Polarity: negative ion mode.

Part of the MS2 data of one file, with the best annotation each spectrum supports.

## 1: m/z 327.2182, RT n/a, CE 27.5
above 30% of base peak at m/z 327.2182 [precursor].
10-30% at m/z 171.1022 [C9H15O3-] 211.1338 [C12H19O3-].
below 10% at m/z 57.0334 69.0333 85.0285 97.0648 127.1119 137.0965 183.1390 [C11H19O2-] 221.1186 229.1444 [C12H21O4-] 239.1290 [C13H19O4-] 291.1973 [C18H27O3-].
Result: [M-H]- of FA 18:2;O3, C18H32O5; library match, given at the level the spectrum supports.

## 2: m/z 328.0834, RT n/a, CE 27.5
above 30% of base peak at m/z 109.0286 [C6H5O2-] 137.0237 [C7H5O3-] 215.0712 [C13H11O3-] 301.0724 [C16H13O6-] 328.0832 [precursor].
10-30% at m/z 123.0445 [C7H7O2-] 125.0237 [C6H5O3-] 149.0237 [C8H5O3-] 151.0395 [C8H7O3-] 165.0188 [C8H5O4-] 172.0400 [C10H6NO2-] 179.0349 [C9H7O4-] 257.0823 [C15H13O4-] 290.0756.
Result: C17H14NO6-; most likely C17H15NO6 as [M-H]-. No structure assigned.

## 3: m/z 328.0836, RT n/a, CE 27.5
above 30% of base peak at m/z 109.0286 [C6H5O2-] 137.0237 [C7H5O3-] 165.0399 215.0708 [C13H11O3-] 301.0716 [C16H13O6-] 328.0830 [precursor].
10-30% at m/z 75.0075 123.0441 125.0235 149.0237 [C8H5O3-] 151.0393 [C8H7O3-] 165.0187 [C8H5O4-] 179.0347 [C9H7O4-] 290.0751.
Result: C17H14NO6-; most likely C17H15NO6 as [M-H]-. No structure assigned.

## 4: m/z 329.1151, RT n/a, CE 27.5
above 30% of base peak at m/z 162.0555 [C9H8NO2-] 193.0377 [C9H7NO4-•] 285.1251 [C16H17N2O3-] 329.1146 [precursor].
10-30% at m/z 132.0447 [C8H6NO-] 134.0605 [C8H8NO-] 160.0398 [C9H6NO2-] 161.0477 [C9H7NO2-•].
below 10% at m/z 82.0288 106.0654 [C7H8N-] 241.0621 [C13H9N2O3-] 257.0931 [C14H13N2O3-] 286.1286 311.1044 [C17H15N2O4-].
Result: C17H17N2O5-; most likely C17H18N2O5 as [M-H]-. No structure assigned.

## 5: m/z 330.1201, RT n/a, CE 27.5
above 30% of base peak at m/z 122.0605 [C7H8NO-] 150.0555 [C8H8NO2-] 312.1095 [C14H18NO7-] 330.1198 [precursor].
10-30% at m/z 59.0126 71.0127 87.0077 136.0758 151.0396 [C8H7O3-].
below 10% at m/z 123.0452 [C7H7O2-] 134.0603 [C8H8NO-] 135.0296 [C4H7O5-] 169.0505 [C8H9O4-] 176.0710 [C10H10NO2-].
Result: C14H20NO8-; most likely C14H21NO8 as [M-H]-. No structure assigned. Class: Pyridines and derivatives.
Structure candidates for C14H21NO8 [M-H]-, most likely first: Pyridoxine + O-Hex, Cc1ncc(COC2OC(CO)C(O)C(O)C2O)c(CO)c1O: 0.26 | Cc1ncc(COC2(CO)OC(CO)C(O)C2O)c(CO)c1O: 0.12 | Cc1ncc(COCC2OC(O)C(O)C(O)C2O)c(CO)c1O: 0.07 | other: 0.55

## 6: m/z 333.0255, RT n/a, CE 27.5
above 30% of base peak at m/z 59.0126 71.0127 89.0234 109.0285 125.0236 133.0287 [C8H5O2-] 139.0030 141.0186 151.0030 178.9982 206.9933 222.9883 315.0154 333.0248 [precursor].
Result: Ion formula C15H9O9-; adduct and structure open.

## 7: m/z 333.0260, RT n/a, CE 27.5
above 30% of base peak at m/z 109.0286 125.0237 133.0288 [C8H5O2-] 139.0029 141.0185 151.0030 163.0031 166.9980 169.0139 [C7H5O5-] 178.9981 206.9935 222.9880 315.0151 333.0253 [precursor].
Result: Ion formula C15H9O9-; adduct and structure open.

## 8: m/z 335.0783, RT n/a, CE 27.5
above 30% of base peak at m/z 135.0445 [C8H7O2-] 179.0346 [C9H7O4-] 335.0779 [precursor].
10-30% at m/z 93.0335 161.0238 [C9H5O3-].
below 10% at m/z 59.0126 111.0442 125.0239 133.0288 [C8H5O2-] 134.0369 136.0477 137.0241 [C7H5O3-] 180.0378 292.1194.
Result: C16H15O8-; most likely C16H16O8 as [M-H]-. No structure assigned.
Structure candidates for C16H16O8 [M-H]-, most likely first: Dattelic acid, O=C(C=Cc1ccc(O)c(O)c1)OC1CC(C(=O)O)=CC(O)C1O: 0.30 | O=C(C=Cc1ccc(O)c(O)c1)OC12CC(O)C(O)C(C1)OC2=O: 0.10 | 3-Caffeoylquinic acid lactone, O=C(C=Cc1ccc(O)c(O)c1)OC1CC2(O)CC(OC2=O)C1O: 0.05 | 4-o-caffeoylshikimic acid, O=C(C=Cc1ccc(O)c(O)c1)OC1C(O)C=C(C(=O)O)CC1O: 0.05 | O=C(C=Cc1ccc(O)c(O)c1)OC1CC2(O)CC(O)C1OC2=O: 0.04 | other: 0.46

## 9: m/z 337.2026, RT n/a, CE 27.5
above 30% of base peak at m/z 107.0493 [C7H7O-] 243.1754 [C17H23O-] 287.1659 [C18H23O3-] 305.1762 [C18H25O4-] 319.1919 [C19H27O4-] 337.2025 [precursor].
10-30% at m/z 59.0126 123.0444 [C7H7O2-] 125.0601 [C7H9O2-] 125.0963 [C8H13O-] 135.0809 [C9H11O-] 153.0917 [C9H13O2-] 185.1178 [C10H17O3-] 191.1076 [C12H15O2-].
Result: C19H29O5-; most likely C19H30O5 as [M-H]-. No structure assigned. Class: Fatty Acyls.

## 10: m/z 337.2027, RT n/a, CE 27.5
above 30% of base peak at m/z 59.0126 107.0492 243.1757 [C17H23O-] 287.1659 [C18H23O3-] 305.1760 [C18H25O4-] 319.1920 [C19H27O4-] 337.2020 [precursor].
10-30% at m/z 123.0445 [C7H7O2-] 125.0602 [C7H9O2-] 125.0964 [C8H13O-] 135.0808 [C9H11O-] 153.0913 [C9H13O2-] 185.1179 [C10H17O3-] 322.1790 [C18H26O5-•].
Result: C19H29O5-; most likely C19H30O5 as [M-H]-. No structure assigned. Class: Fatty Acyls.

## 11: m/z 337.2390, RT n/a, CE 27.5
above 30% of base peak at m/z 111.0806 225.1495 [C13H21O3-] 337.2388 [precursor].
10-30% at m/z 239.1657 [C14H23O3-] 319.2286 [C20H31O3-].
below 10% at m/z 59.0126 127.0752 197.1541 [C12H21O2-] 226.1541 227.1646 [C13H23O3-] 291.2332 [C19H31O2-] 293.2129 301.2169 320.2325.
Result: Ion formula C20H33O4-; adduct and structure open.

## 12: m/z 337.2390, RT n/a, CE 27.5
above 30% of base peak at m/z 111.0807 [C7H11O-] 225.1497 [C13H21O3-] 337.2390 [precursor].
10-30% at m/z 59.0126 239.1655 [C14H23O3-] 319.2282 [C20H31O3-].
below 10% at m/z 127.0757 197.1548 [C12H21O2-] 226.1533 227.1653 [C13H23O3-] 291.1979 291.2334 [C19H31O2-] 305.1747 309.2079 [C18H29O4-].
Result: Ion formula C20H33O4-; adduct and structure open.

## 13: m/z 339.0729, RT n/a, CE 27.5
above 30% of base peak at m/z 177.0189 [C9H5O4-].
10-30% at m/z 339.0725 [precursor].
below 10% at m/z 59.0127 89.0386 105.0338 [C7H5O-] 133.0288 [C8H5O2-] 176.0114 178.0222.
Result: [M-H]-, C15H16O9, O1C(CO)C(O)C(O)C(O)C1Oc1cc2ccc(=O)oc2cc1O, Esculin [level 2] Could also be Cichoriin (O=c1ccc2cc(O)c(OC3OC(CO)C(O)C(O)C3O)cc2o1). Belongs to Coumarins and derivatives.

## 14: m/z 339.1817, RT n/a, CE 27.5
above 30% of base peak at m/z 143.0707 [C7H11O3-] 169.1229 [C10H17O2-] 213.1131 [C11H17O4-].
10-30% at m/z 125.0600 [C7H9O2-] 151.1122 [C10H15O-] 339.1822 [precursor].
below 10% at m/z 59.0126 72.9920 97.0648 144.0740 170.1263 195.1027 214.1165.
Result: C18H27O6-; most likely C18H28O6 as [M-H]-. No structure assigned.

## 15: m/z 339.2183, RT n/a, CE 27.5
above 30% of base peak at m/z 245.1912 [C17H25O-] 289.1815 [C18H25O3-] 307.1920 [C18H27O4-] 339.2182 [precursor].
10-30% at m/z 185.1180 [C10H17O3-] 191.1437 [C13H19O-].
below 10% at m/z 59.0126 125.0965 [C8H13O-] 137.0966 [C9H13O-] 163.1123 [C11H15O-] 207.1022 [C12H15O3-] 290.1850 321.2074 [C19H29O4-] 324.1955.
Result: C19H31O5-; most likely C19H32O5 as [M-H]-. No structure assigned.
Structure candidates for C19H32O5 [M-H]-, most likely first: CCCCCC(C=CC1C(O)CC(=O)C1CCCCC(=O)O)OC: 0.07 | CCC=CCC(O)C=CC(=O)C(CCCCCCCC(=O)O)OC (in silico): 0.03 | other: 0.90

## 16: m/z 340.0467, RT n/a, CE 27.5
above 30% of base peak at m/z 214.0141 300.0280 [C15H8O7-•] 340.0462 [precursor].
10-30% at m/z 107.0129 151.0030 271.0253 285.0412 [C15H9O6-] 322.0362.
below 10% at m/z 83.0128 161.0238 [C9H5O3-] 178.9987 255.0300 301.0313 313.0357 [C16H9O7-].
Result: C17H10NO7-; most likely C17H11NO7 as [M-H]-. No structure assigned.

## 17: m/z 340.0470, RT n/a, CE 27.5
above 30% of base peak at m/z 214.0144 300.0284 [C15H8O7-•] 340.0468 [precursor].
10-30% at m/z 151.0030 271.0253 285.0416 [C15H9O6-] 313.0358 [C16H9O7-] 322.0368.
below 10% at m/z 83.0129 [C4H3O2-] 107.0130 178.9979 186.0195 255.0297 301.0322.
Result: C17H10NO7-; most likely C17H11NO7 as [M-H]-. No structure assigned.

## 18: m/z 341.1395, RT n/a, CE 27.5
above 30% of base peak at m/z 283.0981 [C17H15O4-] 311.0930 [C18H15O5-] 326.1163 [C19H18O5-•] 341.1400 [precursor].
10-30% at m/z 325.1087 [C19H17O5-].
below 10% at m/z 59.0126 224.0480 238.0636 255.1032 [C16H15O3-] 266.0588 295.0980 [C18H15O4-] 298.1219 312.0965 327.1195.
Result: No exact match. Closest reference: 3-(3,4-dimethoxyphenyl)-6-hydroxy-4-methyl-2H-chromen-2-one, COc1ccc(-c2c(C)c3cc(O)ccc3oc2=O)cc1OC ([M-H]- 311.0925), shifted by +30.0470 (+C2H6). Formula C20H22O5, [M-H]-. The formula is firmer than the structure.

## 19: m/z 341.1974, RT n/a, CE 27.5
above 30% of base peak at m/z 95.0492 171.1021 [C9H15O3-].
10-30% at m/z 59.0126 71.0127 113.0962 127.0758 [C7H11O2-] 139.0758 [C8H11O2-] 151.1122 [C10H15O-] 169.0863 [C9H13O3-] 207.1022 [C12H15O3-] 225.1131 [C12H17O4-] 227.1290 [C12H19O4-] 279.1968 [C17H27O3-] 305.1765 [C18H25O4-].
Result: Ion formula C18H29O6-; adduct and structure open.

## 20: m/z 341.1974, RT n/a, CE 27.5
above 30% of base peak at m/z 59.0126 95.0492 171.1021 [C9H15O3-].
10-30% at m/z 71.0126 113.0963 [C7H13O-] 127.0756 [C7H11O2-] 151.1118 169.0864 [C9H13O3-] 185.1181 [C10H17O3-] 207.1025 [C12H15O3-] 213.1129 [C11H17O4-] 225.1128 [C12H17O4-] 227.1286 [C12H19O4-] 279.1969 [C17H27O3-].
Result: C18H29O6-; most likely C18H30O6 as [M-H]-. No structure assigned.

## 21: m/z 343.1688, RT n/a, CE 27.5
above 30% of base peak at m/z 289.1815 [C18H25O3-] 307.1922 [C18H27O4-].
10-30% at m/z 185.1180 [C10H17O3-] 191.1434 [C13H19O-] 245.1913 [C17H25O-] 290.1850.
below 10% at m/z 59.0125 115.0756 123.0445 [C7H7O2-] 125.0965 [C8H13O-] 137.0965 [C9H13O-] 163.1124 [C11H15O-] 207.1020 [C12H15O3-] 308.1946.
Result: C18H28ClO4-; most likely C18H28O4 as [M+Cl]-. No structure assigned. Class: Fatty Acyls.
Structure candidates for C18H28O4 [M+Cl]-, most likely first: CCCCCC(O)C=CC1C(=O)C=CC1CCCCC(=O)O: 0.21 | CCCCCC1C(=O)C=CC1C=CC(O)CCCCC(=O)O: 0.05 | CCC=CCC1C(O)CC(=O)C1CC=CCCCCC(=O)O (in silico): 0.03 | other: 0.71

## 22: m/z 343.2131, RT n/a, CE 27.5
above 30% of base peak at m/z 343.2130 [precursor].
10-30% at m/z 171.1022 [C9H15O3-] 211.1338 [C12H19O3-] 229.1444 [C12H21O4-].
below 10% at m/z 57.0335 83.0491 85.0285 87.0440 95.0490 183.1392 [C11H19O2-] 209.1182 [C12H17O3-] 237.1494 [C14H21O3-] 289.1810 [C18H25O3-] 325.2025 [C18H29O5-].
Result: Ion formula C18H31O6-; adduct and structure open. Class: Fatty Acyls.

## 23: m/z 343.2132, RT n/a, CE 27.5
above 30% of base peak at m/z 343.2131 [precursor].
10-30% at m/z 171.1023 [C9H15O3-] 211.1339 [C12H19O3-] 229.1445 [C12H21O4-].
below 10% at m/z 59.0126 84.0205 95.0492 113.0601 [C6H9O2-] 127.1119 [C8H15O-] 183.1389 [C11H19O2-] 209.1183 [C12H17O3-] 237.1500 [C14H21O3-] 249.1502 [C15H21O3-] 325.2029 [C18H29O5-].
Result: Ion formula C18H31O6-; adduct and structure open. Class: Fatty Acyls.

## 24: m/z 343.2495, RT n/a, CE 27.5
above 30% of base peak at m/z 171.1022 [C9H15O3-] 343.2493 [precursor].
10-30% at m/z 121.1015 [C9H13-].
below 10% at m/z 59.0125 99.0806 125.0965 127.1120 137.0967 139.1124 165.0918 172.1057 211.1336 293.2132.
Result: C19H35O5-; most likely C19H36O5 as [M-H]-. No structure assigned. Class: Fatty Acyls.
Structure candidates for C19H36O5 [M-H]-, most likely first: 9,13-dihydroxy-10-methoxyoctadec-11-enoic acid, CCCCCC(O)C=CC(OC)C(O)CCCCCCCC(=O)O: 0.30 | 9,12-dihydroxy-13-methoxyoctadec-10-enoic acid, CCCCCC(OC)C(O)C=CC(O)CCCCCCCC(=O)O: 0.06 | 9,13-dihydroxy-12-methoxyoctadec-10-enoic acid, CCCCCC(O)C(C=CC(O)CCCCCCCC(=O)O)OC: 0.05 | other: 0.59

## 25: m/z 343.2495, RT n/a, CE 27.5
above 30% of base peak at m/z 343.2494 [precursor].
10-30% at m/z 171.1020 [C9H15O3-] 193.1231 225.1495 [C13H21O3-].
below 10% at m/z 59.0125 69.0334 83.0492 99.0805 121.1012 137.0961 211.1342 [C12H19O3-] 226.1529 243.1604 [C13H23O4-] 293.2131 [C18H29O3-].
Result: C19H35O5-; most likely C19H36O5 as [M-H]-. No structure assigned. Class: Fatty Acyls.
Structure candidates for C19H36O5 [M-H]-, most likely first: 9,13-dihydroxy-12-methoxyoctadec-10-enoic acid, CCCCCC(O)C(C=CC(O)CCCCCCCC(=O)O)OC: 0.30 | 9,13-dihydroxy-10-methoxyoctadec-11-enoic acid, CCCCCC(O)C=CC(OC)C(O)CCCCCCCC(=O)O: 0.05 | 12,13-dihydroxy-11-methoxy-9-octadecenoic acid, CCCCCC(O)C(O)C(C=CCCCCCCCC(=O)O)OC: 0.04 | other: 0.61

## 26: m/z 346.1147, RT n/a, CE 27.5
above 30% of base peak at m/z 112.0396 [C5H6NO2-] 166.0504 [C8H8NO3-] 346.1154 [precursor].
10-30% at m/z 124.0395 [C6H6NO2-] 182.0818 [C9H12NO3-] 184.0614 [C8H10NO4-].
below 10% at m/z 59.0127 71.0127 95.0492 126.0550 140.0713 154.0504 [C7H8NO3-] 167.0540 226.0722 [C10H12NO5-].
Result: C14H20NO9-; most likely C14H21NO9 as [M-H]-. No structure assigned.

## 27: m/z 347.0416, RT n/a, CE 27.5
above 30% of base peak at m/z 69.0333 135.0445 [C8H7O2-] 161.0238 [C9H5O3-] 179.0346 [C9H7O4-] 215.0711 [C13H11O3-].
10-30% at m/z 109.0285 133.0287 [C8H5O2-] 134.0366 [C8H6O2-•] 259.0615 [C14H11O5-].
below 10% at m/z 97.0284 137.0235 [C7H5O3-] 139.0025 178.0257 185.0602.
Result: C16H11O9-; most likely C16H12O9 as [M-H]-. No structure assigned.

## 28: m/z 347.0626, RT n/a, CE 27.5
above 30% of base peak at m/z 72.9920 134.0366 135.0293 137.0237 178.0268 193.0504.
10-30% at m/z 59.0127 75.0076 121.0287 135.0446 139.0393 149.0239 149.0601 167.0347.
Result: Unknown.

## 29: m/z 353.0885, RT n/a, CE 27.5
above 30% of base peak at m/z 135.0444 [C8H7O2- from *C=Cc1ccc(O)c(O)c1] 179.0346 [C9H7O4- caffeate] 191.0557 [C7H11O6- quinate].
10-30% at m/z 85.0284 353.0881 [precursor].
below 10% at m/z 93.0335 127.0397 [C6H7O3-] 134.0367 136.0478 161.0238 [C9H5O3- from *C(=O)C=Cc1ccc(O)c(O)c1] 173.0449 [C7H9O5- from *C1CC(O)(C(=O)O)CC(O)C1O] 180.0378 191.0199 192.0594.
Result: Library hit: Chlorogenic Acid; C16H18O9; [M-H]-; O=C(C=Cc1ccc(O)c(O)c1)OC1CC(O)(C(=O)O)CC(O)C1O. (Organic oxygen compounds > Organooxygen compounds)

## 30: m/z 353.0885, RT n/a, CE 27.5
above 30% of base peak at m/z 135.0445 [C8H7O2- from *C=Cc1ccc(O)c(O)c1] 179.0346 [C9H7O4- caffeate] 191.0558 [C7H11O6- quinate].
10-30% at m/z 85.0284 353.0885 [precursor].
below 10% at m/z 93.0336 111.0441 134.0365 136.0477 161.0238 [C9H5O3- from *C(=O)C=Cc1ccc(O)c(O)c1] 173.0450 [C7H9O5- from *C1CC(O)(C(=O)O)CC(O)C1O] 180.0378 191.0206 192.0590.
Result: [M-H]- of Chlorogenic Acid (C16H18O9); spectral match. O=C(C=Cc1ccc(O)c(O)c1)OC1CC(O)(C(=O)O)CC(O)C1O. (Organooxygen compounds)

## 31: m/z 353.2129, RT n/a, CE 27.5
above 30% of base peak at m/z 163.1123 [C11H15O-] 177.0917 [C11H13O2-] 353.2128 [precursor].
below 10% at m/z 164.1158 178.0950.
Result: C23H29O3-; most likely C23H30O3 as [M-H]-. No structure assigned. Class: Benzene and substituted derivatives.
Structure candidates for C23H30O3 [M-H]-, most likely first: Cc1cc(Cc2cc(C)cc(C(C)(C)C=O)c2O)c(O)c(C(C)(C)C)c1 (in silico): 0.10 | Cc1cc(C(C)(C)C)cc(Cc2cc(C(C)(C)C)cc(C=O)c2O)c1O: 0.09 | Cc1cc(Cc2cc(C=O)cc(C(C)(C)C)c2O)c(O)c(C(C)(C)C)c1 (in silico): 0.04 | bis(3-tert-butyl-2-hydroxy-5-methylphenyl)methanone, Cc1cc(C(=O)c2cc(C)cc(C(C)(C)C)c2O)c(O)c(C(C)(C)C)c1: 0.03 | other: 0.74

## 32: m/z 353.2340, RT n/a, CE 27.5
above 30% of base peak at m/z 237.1497 [C14H21O3-] 335.2234 [C20H31O4-] 353.2339 [precursor].
10-30% at m/z 59.0126 127.0757 [C7H11O2-] 143.0708 [C7H11O3-] 209.1180 [C12H17O3-] 213.1494 [C12H21O3-] 225.1497 [C13H21O3-] 317.2124 [C20H29O3-] 336.2267.
below 10% at m/z 71.0127 153.0914 [C9H13O2-] 199.1337 [C11H19O3-].
Result: C20H33O5-; most likely C20H34O5 as [M-H]-. No structure assigned.

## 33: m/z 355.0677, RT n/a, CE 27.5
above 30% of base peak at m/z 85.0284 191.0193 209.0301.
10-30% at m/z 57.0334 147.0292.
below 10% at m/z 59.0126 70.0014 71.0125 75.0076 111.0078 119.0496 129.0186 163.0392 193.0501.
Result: Not annotated.
